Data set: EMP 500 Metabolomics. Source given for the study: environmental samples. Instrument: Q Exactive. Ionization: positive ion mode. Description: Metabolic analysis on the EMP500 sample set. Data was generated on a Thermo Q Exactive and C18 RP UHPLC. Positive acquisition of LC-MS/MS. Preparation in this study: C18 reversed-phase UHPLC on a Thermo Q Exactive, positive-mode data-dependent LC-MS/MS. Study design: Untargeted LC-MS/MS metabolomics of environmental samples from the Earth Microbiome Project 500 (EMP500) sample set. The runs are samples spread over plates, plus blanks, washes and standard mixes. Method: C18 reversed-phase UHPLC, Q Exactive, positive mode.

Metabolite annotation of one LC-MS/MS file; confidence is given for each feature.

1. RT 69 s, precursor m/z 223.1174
201.043 / 134, 200.972 / 184, 195.123 / 90 [C8H19O5+], 183.033 / 96, 177.956 / 149, 156.983 / 92, 155.975 / 197, 133.086 / 218 [C6H13O3+], 89.060 / 581 [C4H9O2+], 73.029 / 1000 [C3H5O2+]
ID: Ion C9H19O6+, likely [M+H]+ of C9H18O6; structure open.
Ranked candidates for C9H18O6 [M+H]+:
- 2-[2-[2-(2-hydroxyethoxy)ethoxy]ethoxy]ethyl formate, O=COCCOCCOCCOCCO 0.62
- none of these 0.38

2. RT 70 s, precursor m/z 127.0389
127.039 / 205 [C6H7O3+ (precursor)], 120.981 / 51, 109.028 / 1000 [C6H5O2+], 102.970 / 86, 85.065 / 80, 84.960 / 307, 81.070 / 353, 81.034 / 353 [C5H5O+], 79.054 / 54, 67.055 / 55
ID: Ion formula C6H7O3+; adduct and structure open.

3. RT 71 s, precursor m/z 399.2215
177.113 / 143 [C8H17O4+], 147.065 / 48 [C6H11O4+], 144.081 / 43, 133.086 / 467 [C6H13O3+], 89.060 / 757 [C4H9O2+], 85.101 / 53 [C6H13+], 73.029 / 1000 [C3H5O2+], 71.086 / 76 [C5H11+], 70.065 / 46, 57.070 / 50 [C4H9+]
ID: Ion C17H35O10+, likely [M+H]+ of C17H34O10; structure open.
Ranked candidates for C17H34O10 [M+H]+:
- O=COCCOCCOCCOCCOCCOCCOCCOCCO (in silico) 0.17
- O=C(O)CCOCCOCCOCCOCCOCCOCCOCCO 0.15
- none of these 0.68

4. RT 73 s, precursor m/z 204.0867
204.087 / 346 [C8H14NO5+ (precursor)], 163.941 / 141, 139.982 / 107, 138.055 / 226 [C7H8NO2+], 126.055 / 344 [C6H8NO2+], 114.055 / 219 [C5H8NO2+], 96.044 / 149 [C5H6NO+], 85.029 / 111 [C4H5O2+], 84.045 / 174 [C4H6NO+], 60.045 / 1000 [C2H6NO+]
ID: Ion formula C8H14NO5+; adduct and structure open.
Ranked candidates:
- CC1=NC2C(O1)OC(CO)C(O)C2O as [M+H]+ 0.08
- N-acetylglucosamine, CC(=O)NC1C(O)OC(CO)C(O)C1O as [M+H-H2O]+ 0.06
- N-Acetyl-glucopyranosylamine, CC(=O)NC1OC(CO)C(O)C(O)C1O as [M+H-H2O]+ 0.04
- none of these 0.82

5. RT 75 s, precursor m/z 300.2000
283.175 / 460 [C12H27O7+], 177.112 / 199, 133.086 / 642 [C6H13O3+ (*CCOCCOCCO)], 129.103 / 41, 116.071 / 130, 89.060 / 1000 [C4H9O2+ (*CCOCCO)], 87.044 / 43 [C4H7O2+], 86.096 / 134, 84.081 / 104, 70.066 / 126
ID: [M+NH4]+ of C12H26O7: Hexaethylene glycol, OCCOCCOCCOCCOCCOCCO.
Ranked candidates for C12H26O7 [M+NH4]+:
- Hexaethylene glycol, OCCOCCOCCOCCOCCOCCO 0.92
- none of these 0.08

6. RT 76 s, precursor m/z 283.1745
283.176 / 67 [C12H27O7+ (precursor)], 239.148 / 126 [C10H23O6+], 177.112 / 80 [C8H17O4+ (*CCOCCOCCOCCO)], 133.086 / 444 [C6H13O3+ (*CCOCCOCCO)], 89.060 / 1000 [C4H9O2+ (*CCOCCO)], 87.044 / 54 [C4H7O2+], 73.029 / 78
ID: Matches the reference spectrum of Hexaethylene glycol. Formula C12H26O7, ion [M+H]+, structure OCCOCCOCCOCCOCCOCCO. Co-elutes with 5, which gives this ion as a fragment: possibly formed in the source.

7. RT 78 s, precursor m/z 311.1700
288.928 / 48, 283.175 / 59 [C12H27O7+], 239.149 / 49 [C10H23O6+], 177.112 / 124 [C8H17O4+], 144.081 / 55, 133.086 / 485 [C6H13O3+], 89.060 / 1000 [C4H9O2+], 84.081 / 62, 73.029 / 858 [C3H5O2+], 70.066 / 52
ID: Ion C13H27O8+, likely [M+H]+ of C13H26O8; structure open.
Ranked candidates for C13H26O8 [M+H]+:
- O=COCCOCCOCCOCCOCCOCCO 0.58
- O=C(O)CCOCCOCCOCCOCCOCCO 0.03
- none of these 0.39

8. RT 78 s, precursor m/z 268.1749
195.123 / 206 [C8H19O5+], 136.062 / 182, 134.091 / 51, 133.086 / 342 [C6H13O3+], 120.081 / 49, 89.060 / 938 [C4H9O2+], 86.097 / 48, 84.081 / 86, 80.949 / 51, 73.029 / 1000 [C3H5O2+]
ID: Ion C11H26NO6+, likely [M+NH4]+ of C11H22O6; structure open.
Ranked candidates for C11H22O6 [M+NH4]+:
- CCOCCOCCOCCOCCOC=O (in silico) 0.10
- 3-[2-[2-[2-(2-hydroxyethoxy)ethoxy]ethoxy]ethoxy]propanal, O=CCCOCCOCCOCCOCCO 0.09
- 2-[2-[2-[2-(oxiran-2-ylmethoxy)ethoxy]ethoxy]ethoxy]ethanol, OCCOCCOCCOCCOCC1CO1 0.04
- none of these 0.77

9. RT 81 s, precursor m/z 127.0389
127.039 / 219 [C6H7O3+ (precursor)], 120.981 / 55, 109.028 / 1000 [C6H5O2+], 102.970 / 95, 85.065 / 127, 84.960 / 315, 81.070 / 546, 81.034 / 359 [C5H5O+], 79.054 / 83, 67.055 / 86
ID: Ion formula C6H7O3+; adduct and structure open.

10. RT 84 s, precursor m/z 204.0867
204.087 / 309 [C8H14NO5+ (precursor)], 139.982 / 179, 138.055 / 172 [C7H8NO2+], 126.055 / 345 [C6H8NO2+], 114.055 / 161 [C5H8NO2+], 97.028 / 101 [C5H5O2+], 96.044 / 133 [C5H6NO+], 85.028 / 148 [C4H5O2+], 84.044 / 104 [C4H6NO+], 60.045 / 1000 [C2H6NO+]
ID: Ion formula C8H14NO5+; adduct and structure open.

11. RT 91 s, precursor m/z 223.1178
200.972 / 225, 199.997 / 99, 177.956 / 152, 156.983 / 99, 155.974 / 214, 133.086 / 169 [C6H13O3+], 89.060 / 564 [C4H9O2+], 86.097 / 92, 84.081 / 83, 73.029 / 1000 [C3H5O2+]
ID: Ion C9H19O6+, likely [M+H]+ of C9H18O6; structure open.
Ranked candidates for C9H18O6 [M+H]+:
- 2-[2-[2-(2-hydroxyethoxy)ethoxy]ethoxy]ethyl formate, O=COCCOCCOCCOCCO 0.62
- none of these 0.38

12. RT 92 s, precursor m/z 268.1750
136.062 / 158, 133.086 / 260 [C6H13O3+], 129.102 / 210, 120.081 / 120, 89.060 / 645 [C4H9O2+], 86.097 / 202, 84.081 / 292, 73.029 / 1000 [C3H5O2+], 72.081 / 126, 70.065 / 162
ID: Ion formula C11H26NO6+; adduct and structure open.

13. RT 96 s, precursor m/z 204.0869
204.087 / 350 [C8H14NO5+ (precursor)], 188.071 / 130, 139.982 / 342, 138.055 / 266 [C7H8NO2+], 126.055 / 357 [C6H8NO2+], 114.055 / 138 [C5H8NO2+], 86.096 / 159 [C5H12N+], 85.029 / 132 [C4H5O2+], 84.044 / 203 [C4H6NO+], 60.045 / 1000 [C2H6NO+]
ID: Ion formula C8H14NO5+; adduct and structure open.
Ranked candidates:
- CC1=NC2C(O1)OC(CO)C(O)C2O as [M+H]+ 0.08
- N-acetylglucosamine, CC(=O)NC1C(O)OC(CO)C(O)C1O as [M+H-H2O]+ 0.06
- N-Acetyl-glucopyranosylamine, CC(=O)NC1OC(CO)C(O)C(O)C1O as [M+H-H2O]+ 0.04
- none of these 0.82

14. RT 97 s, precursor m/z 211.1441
211.144 / 1000 [C11H19N2O2+ (precursor)], 194.081 / 75, 183.150 / 77 [C10H19N2O+], 139.039 / 63, 98.060 / 158 [C5H8NO+], 89.060 / 57, 87.044 / 155 [C4H7O2+], 86.097 / 571 [C5H12N+], 80.948 / 192, 70.065 / 360 [C4H8N+]
ID: Ion formula C11H19N2O2+; adduct and structure open. Likely class: Carboxylic acids and derivatives.
Ranked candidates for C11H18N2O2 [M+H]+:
- Cyclo(proline-leucine), CC(C)CC1NC(=O)C2CCCN2C1=O 0.29
- none of these 0.71

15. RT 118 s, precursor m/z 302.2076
171.113 / 270 [C8H15N2O2+], 143.118 / 1000 [C7H15N2O+], 132.102 / 143 [C6H14NO2+], 129.102 / 189 [C6H13N2O+], 89.060 / 40, 86.097 / 673 [C5H12N+], 84.081 / 267 [C5H10N+], 75.056 / 120 [C2H7N2O+], 72.081 / 40 [C4H10N+], 70.065 / 232 [C4H8N+]
ID: Ion C14H28N3O4+, likely [M+H]+ of C14H27N3O4; structure open.
Ranked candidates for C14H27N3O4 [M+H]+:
- Gly-Ile-Ile, CCC(C)C(NC(=O)C(NC(=O)CN)C(C)CC)C(=O)O 0.17
- Gly-Leu-Ile, CCC(C)C(NC(=O)C(CC(C)C)NC(=O)CN)C(=O)O 0.05
- Gly-Ile-Leu, CCC(C)C(NC(=O)CN)C(=O)NC(CC(C)C)C(=O)O 0.04
- none of these 0.74

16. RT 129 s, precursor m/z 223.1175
200.972 / 159, 195.123 / 94 [C8H19O5+], 177.956 / 136, 159.969 / 101, 155.975 / 206, 141.959 / 99, 133.086 / 177 [C6H13O3+], 95.086 / 103 [C7H11+], 89.060 / 508 [C4H9O2+], 73.029 / 1000 [C3H5O2+]
ID: Ion C9H19O6+, likely [M+H]+ of C9H18O6; structure open.
Ranked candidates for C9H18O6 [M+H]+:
- 2-[2-[2-(2-hydroxyethoxy)ethoxy]ethoxy]ethyl formate, O=COCCOCCOCCOCCO 0.61
- none of these 0.39

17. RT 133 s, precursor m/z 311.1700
288.927 / 37, 283.175 / 63 [C12H27O7+], 239.150 / 102 [C10H23O6+], 177.113 / 58 [C8H17O4+], 133.086 / 518 [C6H13O3+], 89.060 / 1000 [C4H9O2+], 87.044 / 39, 86.097 / 48, 84.081 / 54, 73.029 / 995 [C3H5O2+]
ID: Ion C13H27O8+, likely [M+H]+ of C13H26O8; structure open.
Ranked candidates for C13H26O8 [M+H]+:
- O=COCCOCCOCCOCCOCCOCCO 0.58
- O=C(O)CCOCCOCCOCCOCCOCCO 0.03
- none of these 0.39

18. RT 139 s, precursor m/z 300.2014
283.175 / 499 [C12H27O7+], 219.138 / 89, 191.106 / 31, 177.113 / 158, 133.086 / 625 [C6H13O3+ (*CCOCCOCCO)], 114.092 / 108, 89.060 / 1000 [C4H9O2+ (*CCOCCO)], 87.044 / 31, 84.081 / 40
ID: [M+NH4]+ of C12H26O7: Hexaethylene glycol, OCCOCCOCCOCCOCCOCCO. Likely class: Organooxygen compounds.
Ranked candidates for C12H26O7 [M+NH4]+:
- Hexaethylene glycol, OCCOCCOCCOCCOCCOCCO 0.92
- none of these 0.08

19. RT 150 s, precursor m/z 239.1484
239.150 / 79 [C10H23O6+ (precursor)], 195.122 / 90 [C8H19O5+], 177.113 / 47 [C8H17O4+], 151.097 / 37, 133.086 / 326 [C6H13O3+], 107.071 / 39, 89.060 / 1000 [C4H9O2+], 87.044 / 32, 73.029 / 113 [C3H5O2+]
ID: Ion formula C10H23O6+; adduct and structure open. Likely class: Organooxygen compounds.

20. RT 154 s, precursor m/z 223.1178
200.972 / 149, 177.956 / 99, 159.969 / 149, 156.982 / 89, 155.975 / 213, 141.959 / 99, 133.086 / 184 [C6H13O3+], 113.964 / 139, 89.060 / 567 [C4H9O2+], 73.029 / 1000 [C3H5O2+]
ID: Ion C9H19O6+, likely [M+H]+ of C9H18O6; structure open.
Ranked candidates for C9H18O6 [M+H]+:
- 2-[2-[2-(2-hydroxyethoxy)ethoxy]ethoxy]ethyl formate, O=COCCOCCOCCOCCO 0.62
- none of these 0.38

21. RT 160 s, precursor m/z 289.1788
289.176 / 222, 271.169 / 279 [C18H23O2+], 145.101 / 1000 [C11H13+], 131.085 / 111 [C10H11+], 117.070 / 138 [C9H9+], 111.044 / 125 [C6H7O2+], 101.060 / 172 [C5H9O2+], 93.070 / 150 [C7H9+], 90.977 / 150, 79.054 / 125 [C6H7+]
ID: Ion formula C18H25O3+; adduct and structure open.

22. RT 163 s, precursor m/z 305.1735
233.117 / 217 [C14H17O3+], 161.096 / 375 [C11H13O+], 149.096 / 230 [C10H13O+], 135.080 / 313 [C9H11O+], 113.060 / 1000 [C6H9O2+], 109.101 / 255 [C8H13+], 109.065 / 206 [C7H9O+], 105.070 / 213 [C8H9+], 95.049 / 514 [C6H7O+], 57.034 / 239 [C3H5O+]
ID: Ion formula C18H25O4+; adduct and structure open.

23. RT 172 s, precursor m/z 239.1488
239.147 / 65 [C10H23O6+ (precursor)], 195.123 / 75 [C8H19O5+], 177.112 / 40 [C8H17O4+], 133.086 / 422 [C6H13O3+], 107.070 / 33, 95.049 / 34, 89.060 / 1000 [C4H9O2+], 87.044 / 41 [C4H7O2+], 73.029 / 111 [C3H5O2+]
ID: Ion formula C10H23O6+; adduct and structure open. Possibly formed in the source.

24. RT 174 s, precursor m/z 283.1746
283.175 / 58 [C12H27O7+ (precursor)], 239.149 / 133 [C10H23O6+], 177.112 / 86 [C8H17O4+ (*CCOCCOCCOCCO)], 133.086 / 440 [C6H13O3+ (*CCOCCOCCO)], 89.060 / 1000 [C4H9O2+ (*CCOCCO)], 87.044 / 96 [C4H7O2+], 73.029 / 140
ID: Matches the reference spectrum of Hexaethylene glycol. Formula C12H26O7, ion [M+H]+, structure OCCOCCOCCOCCOCCOCCO.

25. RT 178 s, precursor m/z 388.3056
388.306 / 994 [C21H42NO5+ (precursor)], 311.221 / 149 [C18H31O4+], 209.190 / 140 [C14H25O+], 191.180 / 108 [C14H23+], 97.101 / 54 [C7H13+], 95.086 / 64 [C7H11+], 89.060 / 80, 85.029 / 1000 [C4H5O2+], 69.070 / 63 [C5H9+], 60.081 / 155 [C3H10N+]
ID: [M+H]+ of CAR 14:0;O, C21H41NO5 (rule-based lipid annotation).

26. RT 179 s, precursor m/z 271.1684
271.169 / 1000 [C18H23O2+ (precursor)], 253.159 / 271 [C18H21O+], 235.149 / 176 [C18H19+], 225.044 / 214, 211.149 / 195 [C16H19+], 183.118 / 201 [C14H15+], 169.101 / 299 [C13H13+], 157.101 / 245 [C12H13+], 143.086 / 254 [C11H11+], 131.086 / 173 [C10H11+]
ID: Ion formula C18H23O2+; adduct and structure open.

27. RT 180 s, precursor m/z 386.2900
386.291 / 1000 [C21H40NO5+ (precursor)], 207.176 / 137, 165.164 / 153 [C12H21+], 109.101 / 173 [C8H13+], 95.086 / 258 [C7H11+], 87.044 / 157 [C4H7O2+], 85.029 / 732 [C4H5O2+], 81.070 / 225 [C6H9+], 67.055 / 133 [C5H7+], 60.081 / 202 [C3H10N+]
ID: Fragments are those of a acylcarnitine. Mass fits CAR 14:1;O, C21H39NO5, as [M+H]+. Only the carbons, unsaturation and extra oxygens of the chain are known.

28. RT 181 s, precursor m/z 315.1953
315.195 / 410 [C20H27O3+ (precursor)], 297.184 / 306 [C20H25O2+], 241.123 / 485 [C16H17O2+], 199.112 / 361 [C14H15O+], 149.060 / 307 [C9H9O2+], 145.101 / 387 [C11H13+], 131.086 / 425 [C10H11+], 93.070 / 297 [C7H9+], 85.029 / 1000 [C4H5O2+], 81.070 / 330 [C6H9+]
ID: Ion formula C20H27O3+; adduct and structure open.

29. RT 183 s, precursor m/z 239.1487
239.147 / 71 [C10H23O6+ (precursor)], 195.123 / 78 [C8H19O5+], 177.112 / 50 [C8H17O4+], 163.076 / 47, 133.086 / 419 [C6H13O3+], 107.070 / 56 [C4H11O3+], 105.034 / 49 [C7H5O+], 89.060 / 1000 [C4H9O2+], 87.044 / 49 [C4H7O2+], 73.029 / 132 [C3H5O2+]
ID: Ion formula C10H23O6+; adduct and structure open.

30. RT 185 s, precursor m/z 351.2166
351.215 / 1000 [C20H31O5+ (precursor)], 315.196 / 379 [C20H27O3+], 181.123 / 492 [C11H17O2+], 137.060 / 368 [C8H9O2+], 121.065 / 467 [C8H9O+], 109.065 / 412 [C7H9O+], 105.070 / 471 [C8H9+], 93.070 / 491 [C7H9+], 81.070 / 780 [C6H9+], 67.055 / 532 [C5H7+]
ID: Ion formula C20H31O5+; adduct and structure open.
